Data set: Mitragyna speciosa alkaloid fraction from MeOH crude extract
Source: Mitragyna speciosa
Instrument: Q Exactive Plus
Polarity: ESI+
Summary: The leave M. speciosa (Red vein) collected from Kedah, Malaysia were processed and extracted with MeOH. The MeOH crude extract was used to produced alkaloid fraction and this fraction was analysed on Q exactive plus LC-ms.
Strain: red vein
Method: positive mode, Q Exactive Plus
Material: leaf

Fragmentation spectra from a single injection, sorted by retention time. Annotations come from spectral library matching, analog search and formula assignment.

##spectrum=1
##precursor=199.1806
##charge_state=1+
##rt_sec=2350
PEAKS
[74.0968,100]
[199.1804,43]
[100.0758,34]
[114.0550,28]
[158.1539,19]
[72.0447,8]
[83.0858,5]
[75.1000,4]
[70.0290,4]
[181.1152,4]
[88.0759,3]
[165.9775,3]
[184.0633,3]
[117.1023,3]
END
C11H23N2O+; most likely C11H22N2O as [M+H]+. No structure assigned. Likely class: Organic carbonic acids and derivatives. Estimated probability 0.91.
Ranked candidates for C11H22N2O [M+H]+: 3-cyclohexyl-1,1-diethylurea, CCN(CC)C(=O)NC1CCCCC1, p=0.20 | not listed, p=0.80
Annotated peaks: 199.1804: precursor | 158.1539: C9H20NO+ (C2H3N lost) | 100.0758: C5H10NO+ (C6H13N lost) | 83.0858: C6H11+ (C5H12N2O lost) | 74.0968: C4H12N+ (C7H11NO lost) | 72.0447: C3H6NO+ (C8H17N lost)

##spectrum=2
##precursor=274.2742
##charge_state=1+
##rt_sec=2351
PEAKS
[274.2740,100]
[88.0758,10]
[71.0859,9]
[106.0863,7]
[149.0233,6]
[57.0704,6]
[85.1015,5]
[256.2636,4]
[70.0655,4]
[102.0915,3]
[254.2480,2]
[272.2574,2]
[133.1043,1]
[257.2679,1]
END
The ion is C16H36NO2+. Estimated probability 1.00.
Annotated peaks: 274.2740: precursor | 256.2636: C16H34NO+ (H2O lost) | 85.1015: C6H13+ (C10H23NO2 lost) | 71.0859: C5H11+ | 57.0704: C4H9+

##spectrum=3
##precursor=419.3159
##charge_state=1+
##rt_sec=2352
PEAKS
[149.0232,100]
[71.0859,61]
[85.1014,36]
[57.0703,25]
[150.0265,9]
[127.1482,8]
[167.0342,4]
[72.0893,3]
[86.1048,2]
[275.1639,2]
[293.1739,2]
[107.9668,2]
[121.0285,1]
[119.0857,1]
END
C26H43O4+ fits the precursor and fragments; [M+H]+ of C26H42O4. Structure not assigned.
Annotated peaks: 167.0342: C8H7O4+ | 149.0232: C8H5O3+ | 127.1482: C9H19+ | 85.1014: C6H13+ | 71.0859: C5H11+ | 57.0703: C4H9+

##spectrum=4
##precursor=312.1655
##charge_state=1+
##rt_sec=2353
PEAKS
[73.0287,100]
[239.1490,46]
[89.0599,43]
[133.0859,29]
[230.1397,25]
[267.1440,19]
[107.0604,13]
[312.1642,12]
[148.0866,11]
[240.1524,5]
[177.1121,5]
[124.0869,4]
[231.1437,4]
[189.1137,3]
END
The ion is C12H26NO8+. Estimated probability 0.91.
Annotated peaks: 312.1642: precursor | 267.1440: C11H23O7+ (CH3NO lost) | 239.1490: C10H23O6+ (C2H3NO2 lost) | 230.1397: C11H20NO4+ (CH6O4 lost) | 177.1121: C8H17O4+ (C4H9NO4 lost) | 133.0859: C6H13O3+ (C6H13NO5 lost) | 89.0599: C4H9O2+ | 73.0287: C3H5O2+

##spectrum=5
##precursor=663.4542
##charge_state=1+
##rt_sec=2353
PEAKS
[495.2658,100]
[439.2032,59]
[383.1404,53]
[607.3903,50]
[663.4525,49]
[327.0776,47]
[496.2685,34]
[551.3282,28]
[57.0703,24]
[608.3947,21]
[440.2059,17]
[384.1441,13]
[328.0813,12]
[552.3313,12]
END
Tris(2,4-di-tert-butylphenyl)phosphate, C42H63O4P, [M+H]+, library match (level 2). SMILES CC(C)(C)c1ccc(OP(=O)(Oc2ccc(C(C)(C)C)cc2C(C)(C)C)Oc2ccc(C(C)(C)C)cc2C(C)(C)C)c(C(C)(C)C)c1. (Organic phosphoric acids and derivatives).
Annotated peaks: 663.4525: precursor | 607.3903: C38H56O4P+ (C4H8 lost) | 551.3282: C34H48O4P+ (C8H16 lost) | 495.2658: C30H40O4P+ (C12H24 lost) | 439.2032: C26H32O4P+ | 383.1404: C22H24O4P+ | 327.0776: C18H16O4P+

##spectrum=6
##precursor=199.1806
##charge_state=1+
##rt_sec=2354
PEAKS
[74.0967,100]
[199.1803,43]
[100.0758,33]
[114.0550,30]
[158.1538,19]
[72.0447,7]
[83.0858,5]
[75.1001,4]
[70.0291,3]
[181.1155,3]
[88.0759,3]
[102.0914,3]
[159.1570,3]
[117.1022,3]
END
C11H23N2O+; most likely C11H22N2O as [M+H]+. No structure assigned. Likely class: Organic carbonic acids and derivatives. Estimated probability 0.91.
Ranked candidates for C11H22N2O [M+H]+: 3-cyclohexyl-1,1-diethylurea, CCN(CC)C(=O)NC1CCCCC1, p=0.20 | not listed, p=0.80
Annotated peaks: 199.1803: precursor | 158.1538: C9H20NO+ (C2H3N lost) | 100.0758: C5H10NO+ (C6H13N lost) | 83.0858: C6H11+ (C5H12N2O lost) | 74.0967: C4H12N+ (C7H11NO lost) | 72.0447: C3H6NO+ (C8H17N lost)

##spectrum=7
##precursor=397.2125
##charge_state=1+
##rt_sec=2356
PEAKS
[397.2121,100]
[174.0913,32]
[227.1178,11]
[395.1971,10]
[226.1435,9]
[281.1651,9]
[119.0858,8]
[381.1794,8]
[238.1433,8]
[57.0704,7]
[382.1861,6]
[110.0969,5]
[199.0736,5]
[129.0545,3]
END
C23H29N2O4+; most likely C23H28N2O4 as [M+H]+. No structure assigned. Estimated probability 0.91.
Ranked candidates for C23H28N2O4 [M+H]+: Paynantheine, C=CC1CN2CCc3c([nH]c4cccc(OC)c34)C2CC1C(=COC)C(=O)OC, p=0.30 | not listed, p=0.70
Annotated peaks: 397.2121: precursor | 381.1794: C22H25N2O4+ (CH4 lost) | 281.1651: C18H21N2O+ (C5H8O3 lost) | 238.1433: C13H20NO3+ (C10H9NO lost) | 227.1178: C14H15N2O+ (C9H14O3 lost) | 226.1435: C12H20NO3+ (C11H9NO lost) | 174.0913: C11H12NO+ | 129.0545: C6H9O3+ | 119.0858: C9H11+ | 110.0969: C7H12N+ | 57.0704: C4H9+

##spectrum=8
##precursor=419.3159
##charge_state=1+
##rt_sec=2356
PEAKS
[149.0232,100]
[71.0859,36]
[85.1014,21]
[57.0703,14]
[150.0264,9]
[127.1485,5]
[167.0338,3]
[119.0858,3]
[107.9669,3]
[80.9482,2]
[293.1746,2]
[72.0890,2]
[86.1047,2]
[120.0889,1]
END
Ion C26H43O4+; neutral C26H42O4, RDBE 6; structure open.
Annotated peaks: 149.0232: C8H5O3+ | 127.1485: C9H19+ | 85.1014: C6H13+ | 71.0859: C5H11+ | 57.0703: C4H9+

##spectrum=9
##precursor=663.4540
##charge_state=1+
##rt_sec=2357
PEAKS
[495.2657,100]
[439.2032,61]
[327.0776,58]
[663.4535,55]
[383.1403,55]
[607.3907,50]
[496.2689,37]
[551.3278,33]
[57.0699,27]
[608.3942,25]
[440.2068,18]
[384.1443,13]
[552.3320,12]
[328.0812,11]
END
Tris(2,4-di-tert-butylphenyl)phosphate, C42H63O4P, [M+H]+, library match (level 2). SMILES CC(C)(C)c1ccc(OP(=O)(Oc2ccc(C(C)(C)C)cc2C(C)(C)C)Oc2ccc(C(C)(C)C)cc2C(C)(C)C)c(C(C)(C)C)c1. Belongs to Organic acids and derivatives > Organic phosphoric acids and derivatives.
Annotated peaks: 663.4535: precursor | 607.3907: C38H56O4P+ (C4H8 lost) | 551.3278: C34H48O4P+ (C8H16 lost) | 495.2657: C30H40O4P+ (C12H24 lost) | 439.2032: C26H32O4P+ | 383.1403: C22H24O4P+ | 327.0776: C18H16O4P+

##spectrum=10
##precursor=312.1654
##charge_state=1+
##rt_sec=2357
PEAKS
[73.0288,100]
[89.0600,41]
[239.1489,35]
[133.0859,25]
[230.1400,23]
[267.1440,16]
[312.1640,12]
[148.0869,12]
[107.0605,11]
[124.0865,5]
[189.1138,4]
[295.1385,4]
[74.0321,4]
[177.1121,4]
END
The ion is C12H26NO8+. Estimated probability 0.91.
Annotated peaks: 312.1640: precursor | 295.1385: C12H23O8+ (NH3 lost) | 267.1440: C11H23O7+ (CH3NO lost) | 239.1489: C10H23O6+ (C2H3NO2 lost) | 230.1400: C11H20NO4+ (CH6O4 lost) | 133.0859: C6H13O3+ (C6H13NO5 lost) | 89.0600: C4H9O2+ | 73.0288: C3H5O2+

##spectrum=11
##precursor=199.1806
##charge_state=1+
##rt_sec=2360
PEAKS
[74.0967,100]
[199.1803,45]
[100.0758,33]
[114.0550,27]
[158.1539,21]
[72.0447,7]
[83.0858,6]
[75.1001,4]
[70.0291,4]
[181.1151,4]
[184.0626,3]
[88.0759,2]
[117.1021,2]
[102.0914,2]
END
C11H23N2O+; most likely C11H22N2O as [M+H]+. No structure assigned. Likely class: Organic carbonic acids and derivatives. Estimated probability 0.91.
Ranked candidates for C11H22N2O [M+H]+: 3-cyclohexyl-1,1-diethylurea, CCN(CC)C(=O)NC1CCCCC1, p=0.20 | not listed, p=0.80
Annotated peaks: 199.1803: precursor | 158.1539: C9H20NO+ (C2H3N lost) | 100.0758: C5H10NO+ (C6H13N lost) | 83.0858: C6H11+ (C5H12N2O lost) | 74.0967: C4H12N+ (C7H11NO lost) | 72.0447: C3H6NO+ (C8H17N lost) | 70.0291: C3H4NO+ (C8H19N lost)

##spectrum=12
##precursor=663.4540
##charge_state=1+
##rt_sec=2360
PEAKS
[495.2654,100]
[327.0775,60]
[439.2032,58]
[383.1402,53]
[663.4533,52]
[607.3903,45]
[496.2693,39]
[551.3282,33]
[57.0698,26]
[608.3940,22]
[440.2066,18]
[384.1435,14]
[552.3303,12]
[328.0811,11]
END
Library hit: Tris(2,4-di-tert-butylphenyl)phosphate; C42H63O4P; [M+H]+; CC(C)(C)c1ccc(OP(=O)(Oc2ccc(C(C)(C)C)cc2C(C)(C)C)Oc2ccc(C(C)(C)C)cc2C(C)(C)C)c(C(C)(C)C)c1. Regioisomers cannot be ruled out by MS2. (Organic acids and derivatives / Organic phosphoric acids and derivatives).
Annotated peaks: 663.4533: precursor | 607.3903: C38H56O4P+ (C4H8 lost) | 551.3282: C34H48O4P+ (C8H16 lost) | 495.2654: C30H40O4P+ (C12H24 lost) | 439.2032: C26H32O4P+ | 383.1402: C22H24O4P+ | 327.0775: C18H16O4P+

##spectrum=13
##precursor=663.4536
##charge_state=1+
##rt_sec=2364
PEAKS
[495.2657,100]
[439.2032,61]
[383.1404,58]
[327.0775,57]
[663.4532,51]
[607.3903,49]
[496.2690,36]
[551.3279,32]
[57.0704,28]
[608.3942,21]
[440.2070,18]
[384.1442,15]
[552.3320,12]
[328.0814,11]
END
[M+H]+, C42H63O4P, CC(C)(C)c1ccc(OP(=O)(Oc2ccc(C(C)(C)C)cc2C(C)(C)C)Oc2ccc(C(C)(C)C)cc2C(C)(C)C)c(C(C)(C)C)c1, Tris(2,4-di-tert-butylphenyl)phosphate [level 2] Regioisomers cannot be ruled out by MS2. Belongs to Organic acids and derivatives / Organic phosphoric acids and derivatives.
Annotated peaks: 663.4532: precursor | 607.3903: C38H56O4P+ (C4H8 lost) | 551.3279: C34H48O4P+ (C8H16 lost) | 495.2657: C30H40O4P+ (C12H24 lost) | 439.2032: C26H32O4P+ | 383.1404: C22H24O4P+ | 327.0775: C18H16O4P+

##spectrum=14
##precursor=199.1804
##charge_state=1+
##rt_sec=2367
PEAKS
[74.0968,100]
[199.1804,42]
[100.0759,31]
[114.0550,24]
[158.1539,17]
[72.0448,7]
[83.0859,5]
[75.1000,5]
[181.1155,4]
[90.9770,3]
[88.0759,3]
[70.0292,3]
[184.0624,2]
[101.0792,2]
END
C11H23N2O+; most likely C11H22N2O as [M+H]+. No structure assigned. Likely class: Organic carbonic acids and derivatives. Estimated probability 0.91.
Ranked candidates for C11H22N2O [M+H]+: 3-cyclohexyl-1,1-diethylurea, CCN(CC)C(=O)NC1CCCCC1, p=0.20 | not listed, p=0.80
Annotated peaks: 199.1804: precursor | 158.1539: C9H20NO+ (C2H3N lost) | 100.0759: C5H10NO+ (C6H13N lost) | 83.0859: C6H11+ (C5H12N2O lost) | 74.0968: C4H12N+ (C7H11NO lost) | 72.0448: C3H6NO+ (C8H17N lost)

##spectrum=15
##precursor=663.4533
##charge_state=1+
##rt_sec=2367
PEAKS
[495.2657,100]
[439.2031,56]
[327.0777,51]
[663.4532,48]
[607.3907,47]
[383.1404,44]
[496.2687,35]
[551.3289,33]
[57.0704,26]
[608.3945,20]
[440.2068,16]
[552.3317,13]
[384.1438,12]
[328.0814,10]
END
[M+H]+ of Tris(2,4-di-tert-butylphenyl)phosphate (C42H63O4P); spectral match. CC(C)(C)c1ccc(OP(=O)(Oc2ccc(C(C)(C)C)cc2C(C)(C)C)Oc2ccc(C(C)(C)C)cc2C(C)(C)C)c(C(C)(C)C)c1. Belongs to Organic phosphoric acids and derivatives.
Annotated peaks: 663.4532: precursor | 607.3907: C38H56O4P+ (C4H8 lost) | 551.3289: C34H48O4P+ (C8H16 lost) | 495.2657: C30H40O4P+ (C12H24 lost) | 439.2031: C26H32O4P+ | 383.1404: C22H24O4P+ | 327.0777: C18H16O4P+

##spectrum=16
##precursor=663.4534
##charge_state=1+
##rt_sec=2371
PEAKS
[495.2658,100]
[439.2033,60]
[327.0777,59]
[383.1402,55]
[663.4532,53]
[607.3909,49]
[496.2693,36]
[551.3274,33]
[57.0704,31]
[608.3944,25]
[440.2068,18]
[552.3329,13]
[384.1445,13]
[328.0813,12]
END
[M+H]+ of Tris(2,4-di-tert-butylphenyl)phosphate (C42H63O4P); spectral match. CC(C)(C)c1ccc(OP(=O)(Oc2ccc(C(C)(C)C)cc2C(C)(C)C)Oc2ccc(C(C)(C)C)cc2C(C)(C)C)c(C(C)(C)C)c1. Belongs to Organic acids and derivatives > Organic phosphoric acids and derivatives.
Annotated peaks: 663.4532: precursor | 607.3909: C38H56O4P+ (C4H8 lost) | 551.3274: C34H48O4P+ (C8H16 lost) | 495.2658: C30H40O4P+ (C12H24 lost) | 439.2033: C26H32O4P+ | 383.1402: C22H24O4P+ | 327.0777: C18H16O4P+

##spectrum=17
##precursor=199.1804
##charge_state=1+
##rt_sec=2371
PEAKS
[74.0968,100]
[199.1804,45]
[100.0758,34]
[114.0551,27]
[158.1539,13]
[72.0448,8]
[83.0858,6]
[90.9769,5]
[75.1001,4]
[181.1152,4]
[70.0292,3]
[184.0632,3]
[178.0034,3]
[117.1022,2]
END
C11H23N2O+; most likely C11H22N2O as [M+H]+. No structure assigned. Likely class: Organic carbonic acids and derivatives. Estimated probability 0.92.
Ranked candidates for C11H22N2O [M+H]+: 3-cyclohexyl-1,1-diethylurea, CCN(CC)C(=O)NC1CCCCC1, p=0.20 | not listed, p=0.80
Annotated peaks: 199.1804: precursor | 158.1539: C9H20NO+ (C2H3N lost) | 100.0758: C5H10NO+ (C6H13N lost) | 83.0858: C6H11+ (C5H12N2O lost) | 74.0968: C4H12N+ (C7H11NO lost) | 72.0448: C3H6NO+ (C8H17N lost)

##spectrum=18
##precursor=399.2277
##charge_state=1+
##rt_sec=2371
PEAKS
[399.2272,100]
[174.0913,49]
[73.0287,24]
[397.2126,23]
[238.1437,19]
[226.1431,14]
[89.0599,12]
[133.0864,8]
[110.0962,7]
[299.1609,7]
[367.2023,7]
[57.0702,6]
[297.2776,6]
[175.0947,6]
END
Mitragynine, CCC1CN2CCc3c([nH]c4cccc(OC)c34)C2CC1C(=COC)C(=O)OC or a close isomer (C23H30N2O4, [M+H]+). Estimated probability 0.90.
Ranked candidates for C23H30N2O4 [M+H]+: Mitragynine, CCC1CN2CCc3c([nH]c4cccc(OC)c34)C2CC1C(=COC)C(=O)OC, p=0.12 | not listed, p=0.88
Annotated peaks: 399.2272: precursor | 367.2023: C22H27N2O3+ (CH4O lost) | 238.1437: C13H20NO3+ (C10H11NO lost) | 226.1431: C12H20NO3+ (C11H11NO lost) | 174.0913: C11H12NO+ | 110.0962: C7H12N+ | 73.0287: C3H5O2+ | 57.0702: C4H9+

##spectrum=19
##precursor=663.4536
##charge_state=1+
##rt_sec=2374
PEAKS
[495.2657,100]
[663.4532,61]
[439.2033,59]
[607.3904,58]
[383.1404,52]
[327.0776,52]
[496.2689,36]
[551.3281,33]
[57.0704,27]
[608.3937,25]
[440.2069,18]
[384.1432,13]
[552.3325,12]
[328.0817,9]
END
Neutral formula C42H63O4P ([M+H]+); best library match Tris(2,4-di-tert-butylphenyl)phosphate, SMILES CC(C)(C)c1ccc(OP(=O)(Oc2ccc(C(C)(C)C)cc2C(C)(C)C)Oc2ccc(C(C)(C)C)cc2C(C)(C)C)c(C(C)(C)C)c1. Compound class: Organic acids and derivatives / Organic phosphoric acids and derivatives.
Annotated peaks: 663.4532: precursor | 607.3904: C38H56O4P+ (C4H8 lost) | 551.3281: C34H48O4P+ (C8H16 lost) | 495.2657: C30H40O4P+ (C12H24 lost) | 439.2033: C26H32O4P+ | 383.1404: C22H24O4P+ | 327.0776: C18H16O4P+

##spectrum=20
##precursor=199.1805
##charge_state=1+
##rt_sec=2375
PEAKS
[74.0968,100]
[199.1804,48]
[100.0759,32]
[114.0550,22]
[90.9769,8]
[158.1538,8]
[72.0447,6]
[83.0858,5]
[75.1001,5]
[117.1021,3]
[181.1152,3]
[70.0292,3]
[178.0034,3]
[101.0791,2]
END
C11H23N2O+; most likely C11H22N2O as [M+H]+. No structure assigned. Likely class: Organic carbonic acids and derivatives. Estimated probability 0.92.
Ranked candidates for C11H22N2O [M+H]+: 3-cyclohexyl-1,1-diethylurea, CCN(CC)C(=O)NC1CCCCC1, p=0.20 | not listed, p=0.80
Annotated peaks: 199.1804: precursor | 158.1538: C9H20NO+ (C2H3N lost) | 100.0759: C5H10NO+ (C6H13N lost) | 83.0858: C6H11+ (C5H12N2O lost) | 74.0968: C4H12N+ (C7H11NO lost) | 72.0447: C3H6NO+ (C8H17N lost)

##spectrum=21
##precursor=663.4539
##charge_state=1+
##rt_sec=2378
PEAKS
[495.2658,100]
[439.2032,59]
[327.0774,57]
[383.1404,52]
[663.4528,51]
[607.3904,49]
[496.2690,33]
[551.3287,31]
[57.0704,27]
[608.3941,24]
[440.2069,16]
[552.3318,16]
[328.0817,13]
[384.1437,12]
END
[M+H]+ of Tris(2,4-di-tert-butylphenyl)phosphate (C42H63O4P); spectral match. CC(C)(C)c1ccc(OP(=O)(Oc2ccc(C(C)(C)C)cc2C(C)(C)C)Oc2ccc(C(C)(C)C)cc2C(C)(C)C)c(C(C)(C)C)c1 Isomers are not excluded. Belongs to Organic acids and derivatives / Organic phosphoric acids and derivatives.
Annotated peaks: 663.4528: precursor | 607.3904: C38H56O4P+ (C4H8 lost) | 551.3287: C34H48O4P+ (C8H16 lost) | 495.2658: C30H40O4P+ (C12H24 lost) | 439.2032: C26H32O4P+ | 383.1404: C22H24O4P+ | 327.0774: C18H16O4P+

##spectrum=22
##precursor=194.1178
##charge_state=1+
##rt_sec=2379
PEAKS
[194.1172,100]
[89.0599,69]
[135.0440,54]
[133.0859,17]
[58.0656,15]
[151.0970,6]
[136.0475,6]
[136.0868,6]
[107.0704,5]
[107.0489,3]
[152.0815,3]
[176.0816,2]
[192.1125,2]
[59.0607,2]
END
The ion is C11H16NO2+. Estimated probability 1.00.
Ranked candidates for C11H16NO2 [M]+: (4-carboxyphenyl)methyl-trimethylazanium, C[N+](C)(C)Cc1ccc(C(=O)O)cc1, p=0.23 | not listed, p=0.77
Annotated peaks: 194.1172: precursor | 135.0440: C8H7O2+ (C3H9N lost) | 107.0489: C7H7O+ (C4H9NO lost) | 58.0656: C3H8N+ (C8H8O2 lost)

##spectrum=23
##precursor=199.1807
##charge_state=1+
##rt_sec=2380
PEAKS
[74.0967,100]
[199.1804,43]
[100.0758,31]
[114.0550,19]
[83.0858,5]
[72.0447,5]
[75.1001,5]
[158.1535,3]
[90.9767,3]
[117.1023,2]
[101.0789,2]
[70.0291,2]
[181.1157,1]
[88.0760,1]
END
C11H23N2O+; most likely C11H22N2O as [M+H]+. No structure assigned. Likely class: Organic carbonic acids and derivatives. Estimated probability 0.94.
Ranked candidates for C11H22N2O [M+H]+: 3-cyclohexyl-1,1-diethylurea, CCN(CC)C(=O)NC1CCCCC1, p=0.20 | not listed, p=0.80
Annotated peaks: 199.1804: precursor | 100.0758: C5H10NO+ (C6H13N lost) | 83.0858: C6H11+ (C5H12N2O lost) | 74.0967: C4H12N+ (C7H11NO lost) | 72.0447: C3H6NO+ (C8H17N lost)

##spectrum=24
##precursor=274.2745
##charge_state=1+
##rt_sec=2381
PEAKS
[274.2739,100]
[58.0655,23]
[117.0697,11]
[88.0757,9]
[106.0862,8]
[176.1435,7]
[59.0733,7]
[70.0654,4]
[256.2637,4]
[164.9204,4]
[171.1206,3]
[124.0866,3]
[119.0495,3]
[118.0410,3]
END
The ion is C16H36NO2+. Estimated probability 1.00.
Annotated peaks: 274.2739: precursor | 256.2637: C16H34NO+ (H2O lost)

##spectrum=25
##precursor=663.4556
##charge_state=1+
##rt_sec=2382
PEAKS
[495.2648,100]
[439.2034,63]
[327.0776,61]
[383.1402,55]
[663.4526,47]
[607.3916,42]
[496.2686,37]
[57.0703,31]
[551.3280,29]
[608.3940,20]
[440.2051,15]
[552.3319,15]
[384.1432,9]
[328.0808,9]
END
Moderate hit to Tris(2,4-di-tert-butylphenyl)phosphate, CC(C)(C)c1ccc(OP(=O)(Oc2ccc(C(C)(C)C)cc2C(C)(C)C)Oc2ccc(C(C)(C)C)cc2C(C)(C)C)c(C(C)(C)C)c1; C42H63O4P as [M+H]+. The formula is firmer than the structure. Class: Organic phosphoric acids and derivatives.
Annotated peaks: 663.4526: precursor | 607.3916: C38H56O4P+ (C4H8 lost) | 551.3280: C34H48O4P+ (C8H16 lost) | 495.2648: C30H40O4P+ (C12H24 lost) | 439.2034: C26H32O4P+ | 383.1402: C22H24O4P+ | 327.0776: C18H16O4P+

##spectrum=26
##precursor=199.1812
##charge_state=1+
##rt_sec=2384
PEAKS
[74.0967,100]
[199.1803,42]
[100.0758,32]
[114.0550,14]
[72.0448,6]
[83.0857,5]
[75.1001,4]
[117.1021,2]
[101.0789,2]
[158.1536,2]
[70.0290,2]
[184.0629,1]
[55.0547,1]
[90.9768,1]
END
C11H23N2O+; most likely C11H22N2O as [M+H]+. No structure assigned. Likely class: Organic carbonic acids and derivatives. Estimated probability 0.94.
Ranked candidates for C11H22N2O [M+H]+: 3-cyclohexyl-1,1-diethylurea, CCN(CC)C(=O)NC1CCCCC1, p=0.20 | not listed, p=0.80
Annotated peaks: 199.1803: precursor | 100.0758: C5H10NO+ (C6H13N lost) | 83.0857: C6H11+ (C5H12N2O lost) | 74.0967: C4H12N+ (C7H11NO lost) | 72.0448: C3H6NO+ (C8H17N lost)

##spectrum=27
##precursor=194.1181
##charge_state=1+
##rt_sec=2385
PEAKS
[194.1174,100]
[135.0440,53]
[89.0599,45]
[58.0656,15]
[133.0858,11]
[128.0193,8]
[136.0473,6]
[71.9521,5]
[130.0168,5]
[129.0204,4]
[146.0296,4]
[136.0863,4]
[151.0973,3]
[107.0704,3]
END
The ion is C11H16NO2+. Estimated probability 1.00.
Ranked candidates for C11H16NO2 [M]+: (4-carboxyphenyl)methyl-trimethylazanium, C[N+](C)(C)Cc1ccc(C(=O)O)cc1, p=0.23 | not listed, p=0.77
Annotated peaks: 194.1174: precursor | 135.0440: C8H7O2+ (C3H9N lost) | 58.0656: C3H8N+ (C8H8O2 lost)

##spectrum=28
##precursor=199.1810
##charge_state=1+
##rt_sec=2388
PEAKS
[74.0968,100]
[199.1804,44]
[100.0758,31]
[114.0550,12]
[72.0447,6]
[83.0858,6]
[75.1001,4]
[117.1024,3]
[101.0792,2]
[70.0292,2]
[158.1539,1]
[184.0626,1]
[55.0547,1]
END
C11H23N2O+; most likely C11H22N2O as [M+H]+. No structure assigned. Likely class: Organic carbonic acids and derivatives. Estimated probability 0.95.
Ranked candidates for C11H22N2O [M+H]+: 3-cyclohexyl-1,1-diethylurea, CCN(CC)C(=O)NC1CCCCC1, p=0.20 | not listed, p=0.80
Annotated peaks: 199.1804: precursor | 100.0758: C5H10NO+ (C6H13N lost) | 83.0858: C6H11+ (C5H12N2O lost) | 74.0968: C4H12N+ (C7H11NO lost) | 72.0447: C3H6NO+ (C8H17N lost)

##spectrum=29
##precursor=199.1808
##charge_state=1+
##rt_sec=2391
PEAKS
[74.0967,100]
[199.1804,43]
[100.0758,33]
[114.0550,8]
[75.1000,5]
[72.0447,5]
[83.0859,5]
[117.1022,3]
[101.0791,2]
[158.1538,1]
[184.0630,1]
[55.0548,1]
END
C11H23N2O+; most likely C11H22N2O as [M+H]+. No structure assigned. Likely class: Organic carbonic acids and derivatives. Estimated probability 0.95.
Ranked candidates for C11H22N2O [M+H]+: 3-cyclohexyl-1,1-diethylurea, CCN(CC)C(=O)NC1CCCCC1, p=0.20 | not listed, p=0.80
Annotated peaks: 199.1804: precursor | 100.0758: C5H10NO+ (C6H13N lost) | 83.0859: C6H11+ (C5H12N2O lost) | 74.0967: C4H12N+ (C7H11NO lost) | 72.0447: C3H6NO+ (C8H17N lost)

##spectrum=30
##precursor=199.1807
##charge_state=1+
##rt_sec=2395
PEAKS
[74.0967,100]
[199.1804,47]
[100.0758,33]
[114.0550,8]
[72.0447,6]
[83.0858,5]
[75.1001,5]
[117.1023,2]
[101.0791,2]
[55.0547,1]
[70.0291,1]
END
C11H23N2O+; most likely C11H22N2O as [M+H]+. No structure assigned. Likely class: Organic carbonic acids and derivatives. Estimated probability 0.95.
Ranked candidates for C11H22N2O [M+H]+: 3-cyclohexyl-1,1-diethylurea, CCN(CC)C(=O)NC1CCCCC1, p=0.20 | not listed, p=0.80
Annotated peaks: 199.1804: precursor | 100.0758: C5H10NO+ (C6H13N lost) | 83.0858: C6H11+ (C5H12N2O lost) | 74.0967: C4H12N+ (C7H11NO lost) | 72.0447: C3H6NO+ (C8H17N lost)

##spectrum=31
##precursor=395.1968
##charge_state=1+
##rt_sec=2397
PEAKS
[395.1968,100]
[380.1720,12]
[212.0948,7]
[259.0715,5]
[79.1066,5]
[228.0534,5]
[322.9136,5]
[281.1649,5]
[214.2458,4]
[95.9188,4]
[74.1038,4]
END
The ion is C23H27N2O4+. Estimated probability 0.95.
Ranked candidates for C23H26N2O4 [M+H]+: Brucine, COc1cc2c(cc1OC)C13CCN4CC5=CCOC6CC(=O)N2C1C6C5CC43, p=0.27 | not listed, p=0.73
Annotated peaks: 395.1968: precursor | 380.1720: C22H24N2O4+• | 281.1649: C18H21N2O+ (C5H6O3 lost) | 259.0715: C13H11N2O4+ (C10H16 lost) | 228.0534: C12H8N2O3+• | 212.0948: C13H12N2O+•

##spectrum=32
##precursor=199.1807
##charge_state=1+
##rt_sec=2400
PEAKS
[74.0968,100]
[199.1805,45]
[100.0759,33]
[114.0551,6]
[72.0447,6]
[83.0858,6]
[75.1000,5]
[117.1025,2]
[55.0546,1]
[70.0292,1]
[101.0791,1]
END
C11H23N2O+; most likely C11H22N2O as [M+H]+. No structure assigned. Likely class: Organic carbonic acids and derivatives. Estimated probability 0.96.
Ranked candidates for C11H22N2O [M+H]+: 3-cyclohexyl-1,1-diethylurea, CCN(CC)C(=O)NC1CCCCC1, p=0.20 | not listed, p=0.80
Annotated peaks: 199.1805: precursor | 100.0759: C5H10NO+ (C6H13N lost) | 83.0858: C6H11+ (C5H12N2O lost) | 74.0968: C4H12N+ (C7H11NO lost) | 72.0447: C3H6NO+ (C8H17N lost)

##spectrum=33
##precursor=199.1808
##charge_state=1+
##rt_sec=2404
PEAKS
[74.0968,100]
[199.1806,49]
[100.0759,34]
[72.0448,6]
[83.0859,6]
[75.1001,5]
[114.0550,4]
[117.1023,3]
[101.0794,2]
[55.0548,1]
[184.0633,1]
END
C11H23N2O+; most likely C11H22N2O as [M+H]+. No structure assigned. Likely class: Organic carbonic acids and derivatives. Estimated probability 0.96.
Ranked candidates for C11H22N2O [M+H]+: 3-cyclohexyl-1,1-diethylurea, CCN(CC)C(=O)NC1CCCCC1, p=0.20 | not listed, p=0.80
Annotated peaks: 199.1806: precursor | 100.0759: C5H10NO+ (C6H13N lost) | 83.0859: C6H11+ (C5H12N2O lost) | 74.0968: C4H12N+ (C7H11NO lost) | 72.0448: C3H6NO+ (C8H17N lost)
